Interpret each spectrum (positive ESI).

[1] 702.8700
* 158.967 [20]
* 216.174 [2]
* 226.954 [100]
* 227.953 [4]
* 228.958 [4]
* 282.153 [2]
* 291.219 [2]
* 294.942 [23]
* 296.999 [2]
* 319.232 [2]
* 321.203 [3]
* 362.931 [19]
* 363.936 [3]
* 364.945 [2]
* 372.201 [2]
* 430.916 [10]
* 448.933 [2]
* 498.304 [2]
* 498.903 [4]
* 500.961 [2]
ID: No confident match or formula. Retention time: 39.9 min.

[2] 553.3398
* 106.069 [3]
* 111.114 [3]
* 169.049 [7]
* 211.131 [40] C10H20NaO3+
* 212.135 [5]
* 226.952 [5]
* 299.340 [3]
* 301.155 [3]
* 316.176 [3]
* 357.190 [61]
* 358.194 [14]
* 364.283 [3]
* 367.241 [4]
* 407.279 [48] C22H40NaO5+ (C6H10O4 lost)
* 408.285 [18]
* 409.278 [5]
* 449.287 [3]
* 550.369 [3]
* 550.628 [46]
* 551.385 [5]
* 551.634 [26]
* 553.337 [100] C28H50NaO9+ precursor
ID: Likely formula C28H50O9 ([M+Na]+, ion C28H50NaO9+). Class: Fatty Acyls. Confidence 0.97. Retention time: 39.1 min.
Structure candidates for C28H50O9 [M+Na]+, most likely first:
- CCCCC=CCCCC(CC(=O)OC(CCCCCCC)CC(=O)O)OC1OC(C)C(O)C(O)C1O (19%)
- CCCCCCCC=CC(CC(=O)O)OC(=O)CC(CCCCCCC)OC1OC(C)C(O)C(O)C1O (in silico) (16%)
- other (65%)

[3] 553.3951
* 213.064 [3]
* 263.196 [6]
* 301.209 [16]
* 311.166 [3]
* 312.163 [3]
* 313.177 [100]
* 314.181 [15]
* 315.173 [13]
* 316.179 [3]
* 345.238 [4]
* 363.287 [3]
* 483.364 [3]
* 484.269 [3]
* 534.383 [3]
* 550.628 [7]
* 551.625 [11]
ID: Unassigned. Retention time: 44.6 min.

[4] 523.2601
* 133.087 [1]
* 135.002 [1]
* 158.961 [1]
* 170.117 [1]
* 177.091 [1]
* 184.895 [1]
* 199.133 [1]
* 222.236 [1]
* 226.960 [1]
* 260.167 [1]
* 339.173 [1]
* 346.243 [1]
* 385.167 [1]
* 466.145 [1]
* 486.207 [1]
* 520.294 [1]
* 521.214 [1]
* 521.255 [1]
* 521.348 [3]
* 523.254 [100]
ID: Unassigned. Retention time: 39.2 min.

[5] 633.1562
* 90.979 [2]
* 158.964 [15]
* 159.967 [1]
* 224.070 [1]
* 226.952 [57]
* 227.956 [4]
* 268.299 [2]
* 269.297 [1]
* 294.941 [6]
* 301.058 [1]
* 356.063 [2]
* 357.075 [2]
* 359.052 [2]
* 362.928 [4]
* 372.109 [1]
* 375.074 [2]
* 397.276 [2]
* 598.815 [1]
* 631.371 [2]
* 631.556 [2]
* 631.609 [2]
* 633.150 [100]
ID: Unknown. Retention time: 45.8 min.

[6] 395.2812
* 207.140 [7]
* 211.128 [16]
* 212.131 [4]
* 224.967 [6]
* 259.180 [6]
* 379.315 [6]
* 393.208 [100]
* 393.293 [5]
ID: Unassigned. Retention time: 42.1 min.

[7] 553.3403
* 145.966 [3]
* 169.045 [3]
* 187.059 [8]
* 211.132 [30]
* 212.136 [7]
* 226.951 [4]
* 229.142 [5]
* 268.154 [3]
* 298.336 [3]
* 304.118 [3]
* 357.186 [57] C16H30NaO7+ (C12H20O2 lost)
* 358.073 [5]
* 358.193 [16]
* 358.231 [3]
* 407.276 [47] C22H40NaO5+ (C6H10O4 lost)
* 408.282 [10]
* 409.284 [5]
* 439.126 [3]
* 550.628 [46]
* 551.383 [5]
* 551.633 [33]
* 553.335 [100] C28H50NaO9+ precursor
ID: Likely formula C28H50O9 ([M+Na]+, ion C28H50NaO9+). Class: Fatty Acyls. Confidence 0.97. Retention time: 39.1 min.
Structure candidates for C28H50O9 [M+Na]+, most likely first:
- CCCCC=CCCCC(CC(=O)OC(CCCCCCC)CC(=O)O)OC1OC(C)C(O)C(O)C1O (19%)
- CCCCCCCC=CC(CC(=O)O)OC(=O)CC(CCCCCCC)OC1OC(C)C(O)C(O)C1O (in silico) (16%)
- other (65%)

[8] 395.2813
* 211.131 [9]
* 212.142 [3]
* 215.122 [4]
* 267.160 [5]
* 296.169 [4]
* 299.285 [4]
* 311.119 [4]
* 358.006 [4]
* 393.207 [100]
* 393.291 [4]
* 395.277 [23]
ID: Unknown. Retention time: 42.1 min.

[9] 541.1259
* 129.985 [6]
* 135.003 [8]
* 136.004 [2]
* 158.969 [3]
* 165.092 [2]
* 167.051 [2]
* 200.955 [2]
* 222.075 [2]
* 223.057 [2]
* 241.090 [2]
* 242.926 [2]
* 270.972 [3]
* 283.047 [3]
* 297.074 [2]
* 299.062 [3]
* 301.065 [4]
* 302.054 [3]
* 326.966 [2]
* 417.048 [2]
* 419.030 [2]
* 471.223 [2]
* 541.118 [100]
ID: Unknown. Retention time: 44.2 min.

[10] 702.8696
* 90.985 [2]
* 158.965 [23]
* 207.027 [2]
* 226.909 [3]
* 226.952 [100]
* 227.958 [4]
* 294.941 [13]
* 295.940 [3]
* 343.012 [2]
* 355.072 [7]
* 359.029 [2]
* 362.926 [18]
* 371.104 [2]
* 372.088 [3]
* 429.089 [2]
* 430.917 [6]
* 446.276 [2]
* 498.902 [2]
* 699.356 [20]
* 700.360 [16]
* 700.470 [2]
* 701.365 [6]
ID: Not annotated. Retention time: 38.6 min.

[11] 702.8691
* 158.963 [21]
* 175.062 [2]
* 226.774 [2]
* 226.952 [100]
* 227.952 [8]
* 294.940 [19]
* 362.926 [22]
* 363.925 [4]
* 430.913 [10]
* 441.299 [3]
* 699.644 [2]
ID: Not annotated. Retention time: 40.5 min.

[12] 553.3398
* 169.048 [12]
* 171.123 [5]
* 187.061 [12] C8H11O5+
* 200.954 [5]
* 211.131 [62]
* 212.136 [8]
* 226.953 [6]
* 264.929 [4]
* 331.265 [4] C22H35O2+
* 347.190 [6]
* 351.070 [4]
* 357.191 [52]
* 358.193 [9]
* 359.199 [5]
* 367.248 [5]
* 407.280 [55]
* 408.283 [14]
* 487.121 [4]
* 550.632 [41]
* 551.365 [6]
* 551.637 [43]
* 553.337 [100] C28H50NaO9+ precursor
ID: Likely formula C28H50O9 ([M+Na]+, ion C28H50NaO9+). Class: Fatty Acyls. Confidence 0.96. Retention time: 39.1 min.
Structure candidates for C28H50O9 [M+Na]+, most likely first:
- CCCCC=CCCCC(CC(=O)OC(CCCCCCC)CC(=O)O)OC1OC(C)C(O)C(O)C1O (19%)
- CCCCCCCC=CC(CC(=O)O)OC(=O)CC(CCCCCCC)OC1OC(C)C(O)C(O)C1O (in silico) (16%)
- other (65%)

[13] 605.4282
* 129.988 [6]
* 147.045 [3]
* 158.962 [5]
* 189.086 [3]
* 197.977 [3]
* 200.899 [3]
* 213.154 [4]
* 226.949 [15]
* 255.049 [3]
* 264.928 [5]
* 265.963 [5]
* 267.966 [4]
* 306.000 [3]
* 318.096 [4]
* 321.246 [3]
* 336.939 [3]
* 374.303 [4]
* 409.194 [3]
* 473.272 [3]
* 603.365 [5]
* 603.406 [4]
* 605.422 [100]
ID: No annotation. Retention time: 38.8 min.

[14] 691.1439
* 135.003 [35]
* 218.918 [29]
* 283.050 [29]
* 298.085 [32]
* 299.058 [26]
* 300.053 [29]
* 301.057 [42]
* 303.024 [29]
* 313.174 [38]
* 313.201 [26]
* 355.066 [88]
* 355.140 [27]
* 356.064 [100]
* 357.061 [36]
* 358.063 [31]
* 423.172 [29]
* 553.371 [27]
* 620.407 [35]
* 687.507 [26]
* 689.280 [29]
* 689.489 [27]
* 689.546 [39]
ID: No annotation. Retention time: 44.7 min.

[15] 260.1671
* 86.014 [2]
* 115.055 [2]
* 130.061 [2]
* 134.061 [3]
* 141.073 [3]
* 146.061 [4] C9H8NO+ (C7H14O lost)
* 147.069 [15]
* 164.195 [2]
* 174.056 [2] C10H8NO2+ (C6H14 lost)
* 175.064 [100]
* 176.068 [7]
* 186.060 [2]
* 187.959 [2]
* 188.072 [12] C11H10NO2+ (C5H12 lost)
* 189.077 [2]
* 190.089 [3]
* 200.104 [2]
* 201.117 [2]
* 202.086 [2] C12H12NO2+ (C4H10 lost)
* 260.165 [80] C16H22NO2+ precursor
ID: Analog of HMHQ (CCCCCCCc1[nH]c2ccccc2c(=O)c1C); mass difference +1.9793, +O -CH2. Ion C16H22NO2+, neutral C16H21NO2. The scaffold is a hypothesis. Retention time: 48.6 min.

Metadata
Organism or sample type: Pseudomonas aeruginosa
Instrument: maXis
Preparation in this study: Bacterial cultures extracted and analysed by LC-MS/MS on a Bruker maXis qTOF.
Genotype: phzF2 transposon insertion mutant
Strain: PAO1 phzF2 transposon mutant
Treatment: Pseudomonas quinolone signal
Data set: Paeruginosa PAO1 - PhzF2 metabolomics
MassIVE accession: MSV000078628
